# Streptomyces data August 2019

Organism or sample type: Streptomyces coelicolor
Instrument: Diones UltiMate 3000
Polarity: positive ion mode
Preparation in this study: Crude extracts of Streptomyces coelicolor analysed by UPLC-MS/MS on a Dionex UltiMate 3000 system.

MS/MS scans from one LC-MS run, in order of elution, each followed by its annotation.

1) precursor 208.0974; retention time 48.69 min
strong (>30%): 120.081 [C8H10N+ phenylalanine immonium] 166.086 [C9H12NO2+ loss of C2H2O]
medium (5-30%): 136.075 162.091 [C10H12NO+ loss of CH2O2]
Putatively N-acetylphenylalanine (C11H13NO3, [M+H]+): CC(=O)NC(Cc1ccccc1)C(=O)O. (Organic acids and derivatives > Carboxylic acids and derivatives)

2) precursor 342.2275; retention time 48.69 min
strong (>30%): 262.216 [C17H28NO+ loss of CH4O4] 280.226 [C17H30NO2+ loss of CH2O3]
medium (5-30%): 199.107 234.222 [C16H28N+] 260.200 [C17H26NO+ loss of CH6O4] 262.188 278.212 [C17H28NO2+ loss of CH2O2 + H2O] 288.195 [C18H26NO2+ loss of 3 H2O] 306.205 [C18H28NO3+ loss of 2 H2O] 324.217 [C18H30NO4+ loss of H2O]
C18H32NO5+; most likely C18H31NO5 as [M+H]+. No structure assigned.

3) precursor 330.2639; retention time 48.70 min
strong (>30%): 312.252 [C18H34NO3+ loss of H2O]
medium (5-30%): 83.086 [C6H11+] 126.113 137.133 [C10H17+] 139.919 270.242 [C16H32NO2+ loss of C2H4O2] 275.158 275.264 288.073 294.241 [C18H32NO2+ loss of 2 H2O]
Composition C18H36NO4+; not identified further.

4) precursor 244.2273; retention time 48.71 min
strong (>30%): 184.205 [C12H26N+ loss of C2H4O2]
medium (5-30%): 184.169 [C11H22NO+ loss of C3H8O] 244.226 [C14H30NO2+ precursor]
C14H30NO2+; most likely C14H29NO2 as [M+H]+. No structure assigned.
Chance of each structure for C14H29NO2 [M+H]+: 3-aminotetradecanoic acid, CCCCCCCCCCCC(N)CC(=O)O (0.08); Clavaminol f, CCCCCCCCCC(OC(C)=O)C(C)N (0.03); none of these (0.89)

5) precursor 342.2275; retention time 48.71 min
strong (>30%): 262.216 [C17H28NO+ loss of CH4O4] 280.226 [C17H30NO2+ loss of CH2O3]
medium (5-30%): 136.075 [C8H10NO+] 234.220 [C16H28N+] 260.200 [C17H26NO+ loss of CH6O4] 278.212 [C17H28NO2+ loss of CH2O2 + H2O] 288.194 [C18H26NO2+ loss of 3 H2O] 306.204 [C18H28NO3+ loss of 2 H2O] 324.215 [C18H30NO4+ loss of H2O]
weak (<5%): 240.177
C18H32NO5+; most likely C18H31NO5 as [M+H]+. No structure assigned.

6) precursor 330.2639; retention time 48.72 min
strong (>30%): 312.252 [C18H34NO3+ loss of H2O]
medium (5-30%): 95.086 [C7H11+] 233.140 270.242 [C16H32NO2+ loss of C2H4O2] 288.076 288.252 [C16H34NO3+ loss of C2H2O] 294.241 [C18H32NO2+ loss of 2 H2O] 324.846
C18H36NO4+; most likely C18H35NO4 as [M+H]+. No structure assigned.
Chance of each structure for C18H35NO4 [M+H]+: CCC(O)CCCCCCCC1CCC(O)C(COC(C)=O)N1 (in silico) (0.07); CC1NC(CCCCCCCCCC(O)CC(=O)O)CCC1O (0.03); none of these (0.90)

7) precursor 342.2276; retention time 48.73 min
strong (>30%): 262.216 [C17H28NO+ loss of CH4O4] 280.226 [C17H30NO2+ loss of CH2O3]
medium (5-30%): 136.075 [C8H10NO+] 234.221 [C16H28N+] 260.199 [C17H26NO+ loss of CH6O4] 278.211 [C17H28NO2+ loss of CH2O2 + H2O] 288.195 [C18H26NO2+ loss of 3 H2O] 306.203 324.216 [C18H30NO4+ loss of H2O]
weak (<5%): 201.008
C18H32NO5+; most likely C18H31NO5 as [M+H]+. No structure assigned.

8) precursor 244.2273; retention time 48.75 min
strong (>30%): 184.205 [C12H26N+ loss of C2H4O2]
medium (5-30%): 184.170 [C11H22NO+ loss of C3H8O] 244.226 [C14H30NO2+ precursor]
weak (<5%): 83.086
C14H30NO2+; most likely C14H29NO2 as [M+H]+. No structure assigned.
Chance of each structure for C14H29NO2 [M+H]+: 3-aminotetradecanoic acid, CCCCCCCCCCCC(N)CC(=O)O (0.08); Clavaminol f, CCCCCCCCCC(OC(C)=O)C(C)N (0.03); none of these (0.89)

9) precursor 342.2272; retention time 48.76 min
strong (>30%): 262.216 [C17H28NO+ loss of CH4O4] 280.226 [C17H30NO2+ loss of CH2O3]
medium (5-30%): 234.221 [C16H28N+] 260.199 [C17H26NO+ loss of CH6O4] 278.210 [C17H28NO2+ loss of CH2O2 + H2O] 288.195 [C18H26NO2+ loss of 3 H2O] 306.205 [C18H28NO3+ loss of 2 H2O]
weak (<5%): 122.096 136.075 [C8H10NO+] 324.216
C18H32NO5+; most likely C18H31NO5 as [M+H]+. No structure assigned.

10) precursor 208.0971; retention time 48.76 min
strong (>30%): 120.081 [C8H10N+ phenylalanine immonium] 166.086 [C9H12NO2+ loss of C2H2O]
medium (5-30%): 136.075 162.091 [C10H12NO+ loss of CH2O2]
weak (<5%): 190.122
Putatively N-acetylphenylalanine (C11H13NO3, [M+H]+): CC(=O)NC(Cc1ccccc1)C(=O)O. (Organic acids and derivatives > Carboxylic acids and derivatives)

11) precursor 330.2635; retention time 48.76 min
strong (>30%): 312.252 [C18H34NO3+ loss of H2O]
medium (5-30%): 81.070 [C6H9+] 95.086 [C7H11+] 110.950 252.231 [C16H30NO+ loss of C2H6O3] 270.241 [C16H32NO2+ loss of C2H4O2] 285.911 288.076 288.251 [C16H34NO3+ loss of C2H2O] 294.240 [C18H32NO2+ loss of 2 H2O]
C18H36NO4+; most likely C18H35NO4 as [M+H]+. No structure assigned.

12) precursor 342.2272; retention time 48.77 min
strong (>30%): 262.216 [C17H28NO+ loss of CH4O4] 280.226 [C17H30NO2+ loss of CH2O3]
medium (5-30%): 136.075 [C8H10NO+] 234.221 [C16H28N+] 260.201 [C17H26NO+ loss of CH6O4] 278.210 [C17H28NO2+ loss of CH2O2 + H2O] 288.194 [C18H26NO2+ loss of 3 H2O] 306.205 [C18H28NO3+ loss of 2 H2O] 324.216 [C18H30NO4+ loss of H2O]
weak (<5%): 208.096
C18H32NO5+; most likely C18H31NO5 as [M+H]+. No structure assigned.

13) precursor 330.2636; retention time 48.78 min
strong (>30%): 312.252 [C18H34NO3+ loss of H2O]
medium (5-30%): 89.997 91.884 95.086 [C7H11+] 225.964 252.231 [C16H30NO+ loss of C2H6O3] 270.242 [C16H32NO2+ loss of C2H4O2] 288.077 288.252 [C16H34NO3+ loss of C2H2O] 294.241 [C18H32NO2+ loss of 2 H2O]
C18H36NO4+; most likely C18H35NO4 as [M+H]+. No structure assigned.

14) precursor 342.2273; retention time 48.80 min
strong (>30%): 262.215 [C17H28NO+ loss of CH4O4] 280.226 [C17H30NO2+ loss of CH2O3]
medium (5-30%): 136.075 [C8H10NO+] 234.221 [C16H28N+] 260.200 [C17H26NO+ loss of CH6O4] 278.209 [C17H28NO2+ loss of CH2O2 + H2O] 288.193 [C18H26NO2+ loss of 3 H2O] 306.206 [C18H28NO3+ loss of 2 H2O]
weak (<5%): 122.096 324.215
C18H32NO5+; most likely C18H31NO5 as [M+H]+. No structure assigned.

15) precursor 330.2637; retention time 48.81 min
strong (>30%): 312.252 [C18H34NO3+ loss of H2O]
medium (5-30%): 60.045 81.070 [C6H9+] 109.101 [C8H13+] 121.101 [C9H13+] 252.231 [C16H30NO+ loss of C2H6O3] 253.213 270.242 [C16H32NO2+ loss of C2H4O2] 288.253 [C16H34NO3+ loss of C2H2O] 294.240 [C18H32NO2+ loss of 2 H2O]
C18H36NO4+; most likely C18H35NO4 as [M+H]+. No structure assigned.

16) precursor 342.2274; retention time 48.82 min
strong (>30%): 262.216 [C17H28NO+ loss of CH4O4] 280.226 [C17H30NO2+ loss of CH2O3]
medium (5-30%): 136.075 [C8H10NO+] 234.221 [C16H28N+] 260.200 [C17H26NO+ loss of CH6O4] 278.210 [C17H28NO2+ loss of CH2O2 + H2O] 288.194 [C18H26NO2+ loss of 3 H2O] 306.205 [C18H28NO3+ loss of 2 H2O]
weak (<5%): 208.095 324.215 [C18H30NO4+ loss of H2O]
C18H32NO5+; most likely C18H31NO5 as [M+H]+. No structure assigned.

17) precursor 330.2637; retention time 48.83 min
strong (>30%): 312.252 [C18H34NO3+ loss of H2O]
medium (5-30%): 270.241 [C16H32NO2+ loss of C2H4O2] 288.076 288.252 [C16H34NO3+ loss of C2H2O] 294.242 [C18H32NO2+ loss of 2 H2O]
weak (<5%): 57.034 [C3H5O+]
Composition C18H36NO4+; not identified further.

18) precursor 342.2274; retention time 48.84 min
strong (>30%): 262.216 [C17H28NO+ loss of CH4O4] 280.226 [C17H30NO2+ loss of CH2O3]
medium (5-30%): 136.076 [C8H10NO+] 234.221 [C16H28N+] 260.200 [C17H26NO+ loss of CH6O4] 278.210 [C17H28NO2+ loss of CH2O2 + H2O] 288.194 [C18H26NO2+ loss of 3 H2O] 306.205 [C18H28NO3+ loss of 2 H2O]
weak (<5%): 122.096 324.215
C18H32NO5+; most likely C18H31NO5 as [M+H]+. No structure assigned.

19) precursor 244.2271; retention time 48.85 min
strong (>30%): 184.205 [C12H26N+ loss of C2H4O2]
medium (5-30%): 184.170 [C11H22NO+ loss of C3H8O] 244.227 [C14H30NO2+ precursor]
weak (<5%): 83.086
C14H30NO2+; most likely C14H29NO2 as [M+H]+. No structure assigned.
Chance of each structure for C14H29NO2 [M+H]+: 3-aminotetradecanoic acid, CCCCCCCCCCCC(N)CC(=O)O (0.08); Clavaminol f, CCCCCCCCCC(OC(C)=O)C(C)N (0.03); none of these (0.89)

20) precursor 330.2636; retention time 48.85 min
strong (>30%): 312.252 [C18H34NO3+ loss of H2O]
medium (5-30%): 67.055 [C5H7+] 81.070 [C6H9+] 95.086 [C7H11+] 218.971 252.231 [C16H30NO+ loss of C2H6O3] 270.241 [C16H32NO2+ loss of C2H4O2] 288.252 [C16H34NO3+ loss of C2H2O] 294.241 [C18H32NO2+ loss of 2 H2O] 308.374
C18H36NO4+; most likely C18H35NO4 as [M+H]+. No structure assigned.

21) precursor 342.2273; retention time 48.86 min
strong (>30%): 262.215 [C17H28NO+ loss of CH4O4] 280.226 [C17H30NO2+ loss of CH2O3]
medium (5-30%): 234.220 [C16H28N+] 260.199 [C17H26NO+ loss of CH6O4] 278.210 [C17H28NO2+ loss of CH2O2 + H2O] 288.195 [C18H26NO2+ loss of 3 H2O] 306.206 [C18H28NO3+ loss of 2 H2O]
weak (<5%): 122.097 136.076 [C8H10NO+] 324.218
C18H32NO5+; most likely C18H31NO5 as [M+H]+. No structure assigned.

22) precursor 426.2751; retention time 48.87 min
strong (>30%): 175.086 [C10H11N2O+] 177.065 [C9H9N2O2+] 394.248 [C24H32N3O2+ loss of CH4O] 408.265 [C25H34N3O2+ loss of H2O] 426.274 [C25H36N3O3+ precursor]
medium (5-30%): 206.191 [C14H24N+] 232.205 [C16H26N+] 234.184 [C15H24NO+] 380.270 [C24H34N3O+ loss of CH2O2] 409.248 [C25H33N2O3+ loss of NH3]
Ion C25H36N3O3+; neutral C25H35N3O3, RDBE 10; structure open.

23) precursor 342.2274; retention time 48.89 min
strong (>30%): 262.216 [C17H28NO+ loss of CH4O4] 280.226 [C17H30NO2+ loss of CH2O3]
medium (5-30%): 136.076 [C8H10NO+] 234.220 [C16H28N+] 260.200 [C17H26NO+ loss of CH6O4] 278.210 [C17H28NO2+ loss of CH2O2 + H2O] 288.195 [C18H26NO2+ loss of 3 H2O] 306.205 [C18H28NO3+ loss of 2 H2O]
weak (<5%): 122.096 324.216
C18H32NO5+; most likely C18H31NO5 as [M+H]+. No structure assigned.

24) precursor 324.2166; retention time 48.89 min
strong (>30%): 262.215 [C17H28NO+ loss of CH2O3] 264.083 280.226 [C17H30NO2+ loss of CO2] 282.094 288.194 [C18H26NO2+ loss of 2 H2O] 306.207 [C18H28NO3+ loss of H2O] 310.089
medium (5-30%): 234.222 [C16H28N+ loss of C2H2O4] 260.200 [C17H26NO+ loss of CH2O2 + H2O] 278.211 [C17H28NO2+ loss of CH2O2]
C18H30NO4+; most likely C18H29NO4 as [M+H]+. No structure assigned.

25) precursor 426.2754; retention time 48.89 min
strong (>30%): 175.086 [C10H11N2O+] 177.065 [C9H9N2O2+] 394.249 [C24H32N3O2+ loss of CH4O] 408.264 [C25H34N3O2+ loss of H2O] 426.275 [C25H36N3O3+ precursor]
medium (5-30%): 206.189 [C14H24N+] 232.205 [C16H26N+] 234.185 [C15H24NO+] 380.269 [C24H34N3O+ loss of CH2O2] 409.246 [C25H33N2O3+ loss of NH3]
Ion C25H36N3O3+; neutral C25H35N3O3, RDBE 10; structure open.

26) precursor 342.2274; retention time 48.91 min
strong (>30%): 262.216 [C17H28NO+ loss of CH4O4] 280.226 [C17H30NO2+ loss of CH2O3]
medium (5-30%): 136.076 [C8H10NO+] 234.221 [C16H28N+] 260.199 [C17H26NO+ loss of CH6O4] 278.210 [C17H28NO2+ loss of CH2O2 + H2O] 288.195 [C18H26NO2+ loss of 3 H2O] 306.205 [C18H28NO3+ loss of 2 H2O]
C18H32NO5+; most likely C18H31NO5 as [M+H]+. No structure assigned.

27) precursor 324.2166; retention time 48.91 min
strong (>30%): 262.216 [C17H28NO+ loss of CH2O3] 264.083 280.225 [C17H30NO2+ loss of CO2] 288.195 [C18H26NO2+ loss of 2 H2O] 306.206 [C18H28NO3+ loss of H2O] 310.088
medium (5-30%): 260.200 [C17H26NO+ loss of CH2O2 + H2O] 263.080 278.210 [C17H28NO2+ loss of CH2O2] 282.094
C18H30NO4+; most likely C18H29NO4 as [M+H]+. No structure assigned.

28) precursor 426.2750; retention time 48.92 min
strong (>30%): 175.086 [C10H11N2O+] 408.264 [C25H34N3O2+ loss of H2O] 426.274 [C25H36N3O3+ precursor]
medium (5-30%): 177.066 [C9H9N2O2+] 206.190 [C14H24N+] 232.206 [C16H26N+] 234.185 [C15H24NO+] 381.251 [C24H33N2O2+ loss of CH3NO] 394.248 [C24H32N3O2+ loss of CH4O] 409.248 [C25H33N2O3+ loss of NH3]
Best formula C25H35N3O3 as [M+H]+; not identified further.

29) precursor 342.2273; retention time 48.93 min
strong (>30%): 262.215 [C17H28NO+ loss of CH4O4] 280.226 [C17H30NO2+ loss of CH2O3]
medium (5-30%): 136.075 [C8H10NO+] 234.221 [C16H28N+] 260.200 [C17H26NO+ loss of CH6O4] 278.211 [C17H28NO2+ loss of CH2O2 + H2O] 288.194 [C18H26NO2+ loss of 3 H2O] 306.205 [C18H28NO3+ loss of 2 H2O]
weak (<5%): 324.215
C18H32NO5+; most likely C18H31NO5 as [M+H]+. No structure assigned.

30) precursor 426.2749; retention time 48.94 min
strong (>30%): 175.086 [C10H11N2O+] 408.262 [C25H34N3O2+ loss of H2O] 426.274 [C25H36N3O3+ precursor]
medium (5-30%): 161.070 [C9H9N2O+] 177.065 [C9H9N2O2+] 232.205 [C16H26N+] 234.184 [C15H24NO+] 380.268 [C24H34N3O+ loss of CH2O2] 394.248 [C24H32N3O2+ loss of CH4O] 409.247 [C25H33N2O3+ loss of NH3]
Ion C25H36N3O3+; neutral C25H35N3O3, RDBE 10; structure open.

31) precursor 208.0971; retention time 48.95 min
strong (>30%): 120.081 [C8H10N+ phenylalanine immonium]
medium (5-30%): 136.075 162.090 [C10H12NO+ loss of CH2O2] 166.086 [C9H12NO2+ loss of C2H2O]
C11H13NO3, seen as [M+H]+. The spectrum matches N-acetylphenylalanine, CC(=O)NC(Cc1ccccc1)C(=O)O (MSI level 2). Belongs to Carboxylic acids and derivatives.

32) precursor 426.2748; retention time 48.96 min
strong (>30%): 175.086 [C10H11N2O+] 426.274 [C25H36N3O3+ precursor]
medium (5-30%): 161.071 [C9H9N2O+] 177.065 [C9H9N2O2+] 232.205 [C16H26N+] 234.185 [C15H24NO+] 380.268 [C24H34N3O+ loss of CH2O2] 394.247 [C24H32N3O2+ loss of CH4O] 408.265 [C25H34N3O2+ loss of H2O] 409.247 [C25H33N2O3+ loss of NH3]
Ion C25H36N3O3+; neutral C25H35N3O3, RDBE 10; structure open.

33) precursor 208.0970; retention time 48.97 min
strong (>30%): 120.081 [C8H10N+ phenylalanine immonium] 166.086 [C9H12NO2+ loss of C2H2O]
medium (5-30%): 136.075 162.091 [C10H12NO+ loss of CH2O2]
weak (<5%): 190.122
C11H13NO3, seen as [M+H]+. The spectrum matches N-acetylphenylalanine, O=C(O)C(Cc1ccccc1)NC(C)=O (MSI level 2). (Organic acids and derivatives > Carboxylic acids and derivatives)

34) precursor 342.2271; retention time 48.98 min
strong (>30%): 262.216 [C17H28NO+ loss of CH4O4] 280.226 [C17H30NO2+ loss of CH2O3]
medium (5-30%): 136.075 [C8H10NO+] 234.221 [C16H28N+] 260.201 [C17H26NO+ loss of CH6O4] 278.211 [C17H28NO2+ loss of CH2O2 + H2O] 288.195 [C18H26NO2+ loss of 3 H2O] 306.205 [C18H28NO3+ loss of 2 H2O]
weak (<5%): 324.216 [C18H30NO4+ loss of H2O]
C18H32NO5+; most likely C18H31NO5 as [M+H]+. No structure assigned.

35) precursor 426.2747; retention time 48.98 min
strong (>30%): 426.275 [C25H36N3O3+ precursor]
medium (5-30%): 175.086 [C10H11N2O+] 177.065 [C9H9N2O2+] 232.205 [C16H26N+] 234.185 [C15H24NO+] 380.268 [C24H34N3O+ loss of CH2O2] 394.249 [C24H32N3O2+ loss of CH4O] 408.265 [C25H34N3O2+ loss of H2O] 409.248 [C25H33N2O3+ loss of NH3]
weak (<5%): 377.219
Best formula C25H35N3O3 as [M+H]+; not identified further.

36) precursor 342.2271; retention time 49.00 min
strong (>30%): 262.216 [C17H28NO+ loss of CH4O4] 280.226 [C17H30NO2+ loss of CH2O3]
medium (5-30%): 136.075 [C8H10NO+] 234.221 [C16H28N+] 260.199 [C17H26NO+ loss of CH6O4] 278.210 [C17H28NO2+ loss of CH2O2 + H2O] 288.196 [C18H26NO2+ loss of 3 H2O] 306.205 [C18H28NO3+ loss of 2 H2O]
weak (<5%): 324.216
C18H32NO5+; most likely C18H31NO5 as [M+H]+. No structure assigned.

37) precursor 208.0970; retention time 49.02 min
strong (>30%): 120.081 [C8H10N+ phenylalanine immonium] 166.086 [C9H12NO2+ loss of C2H2O]
medium (5-30%): 136.076 162.091 [C10H12NO+ loss of CH2O2]
weak (<5%): 190.122
[M+H]+, C11H13NO3, CC(=O)NC(Cc1ccccc1)C(=O)O, N-acetylphenylalanine [level 2]. Compound class: Organic acids and derivatives / Carboxylic acids and derivatives.

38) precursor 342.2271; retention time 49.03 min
strong (>30%): 262.216 [C17H28NO+ loss of CH4O4] 280.226 [C17H30NO2+ loss of CH2O3]
medium (5-30%): 136.075 [C8H10NO+] 234.221 [C16H28N+] 260.199 [C17H26NO+ loss of CH6O4] 278.210 [C17H28NO2+ loss of CH2O2 + H2O] 288.194 [C18H26NO2+ loss of 3 H2O] 306.205 [C18H28NO3+ loss of 2 H2O]
weak (<5%): 208.096 324.214
C18H32NO5+; most likely C18H31NO5 as [M+H]+. No structure assigned.
